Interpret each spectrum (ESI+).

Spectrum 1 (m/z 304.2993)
304.298	999	precursor
111.116	564	C8H15+
199.169	205
69.070	139	C5H9+
164.930	137
167.177	60
86.020	59
What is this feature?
Ion formula C21H38N+; adduct and structure open.

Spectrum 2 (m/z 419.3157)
149.023	999	C8H5O3+
71.085	766	C5H11+
85.101	490	C6H13+
57.070	211	C4H9+
153.092	196
75.044	179	C3H7O2+
69.073	169
What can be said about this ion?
Formula C26H42O4 ([M+H]+), rings plus double bonds: 6. No structure assigned.

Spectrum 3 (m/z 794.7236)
521.456	999	C33H61O4+
523.470	933	C33H63O4+
549.484	681	C35H65O4+
551.506	401
770.996	349
141.937	280
191.935	272
278.285	263
63.986	239
56.949	227
64.895	226
Best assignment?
Lipid: TG 46:1 (C49H92O6, [M+NH4]+).

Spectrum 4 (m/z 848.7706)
549.486	999	C35H65O4+
603.532	326	C39H71O4+
577.517	259	C37H69O4+
575.503	258	C37H67O4+
95.085	76	C7H11+
81.070	50	C6H9+
61.054	43
778.672	41
265.251	39
303.691	35
190.990	32
What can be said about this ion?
Level 3: TG 50:2 | C53H98O6 | [M+NH4]+.

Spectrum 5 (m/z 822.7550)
549.486	999	C35H65O4+
523.466	592
577.516	407	C37H69O4+
551.507	374
542.943	239
547.894	237
218.780	224
273.148	208	C17H21O3+
66.081	195
Which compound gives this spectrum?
Lipid: TG 48:1 (C51H96O6, [M+NH4]+).

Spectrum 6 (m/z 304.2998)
304.299	999	precursor
111.116	499	C8H15+
199.169	191
164.929	128
91.054	93	C7H7+
159.831	62
73.021	61
66.059	58
96.065	56
Best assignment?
Ion formula C21H38N+; adduct and structure open.

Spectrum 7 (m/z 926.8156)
627.532	999	C41H71O4+
603.531	410	C39H71O4+
486.367	176	C31H50O4+•
85.041	162
70.931	156
297.936	155
81.070	148	C6H9+
245.892	144
68.899	124
What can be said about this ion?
Lipid: TG 56:5 (C59H104O6, [M+NH4]+).

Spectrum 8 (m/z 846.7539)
575.501	999	C37H67O4+
547.470	478	C35H63O4+
805.595	178
480.099	165
549.871	163
611.556	150	C38H75O5+
538.612	144
71.972	128
What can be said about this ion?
[M+NH4]+ of TG 50:3, C53H96O6 (rule-based lipid annotation).

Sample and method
Species: Homo sapiens
Acquired on: Thermo Q Exactive Orbitrap
Material: prostate cancer cells
Strain: CWR22res
Extract: butanol-methanol 1:1
Genotype: empty vector control
Sample: condition: CWR22res_EV; chromatography: Reversed phase; Acquity CSH C18 (100 x 2.1mm, 1.7um)
Dataset: THEM6-mediated lipid remodelling sustains stress resistance in cancer (Part 3)
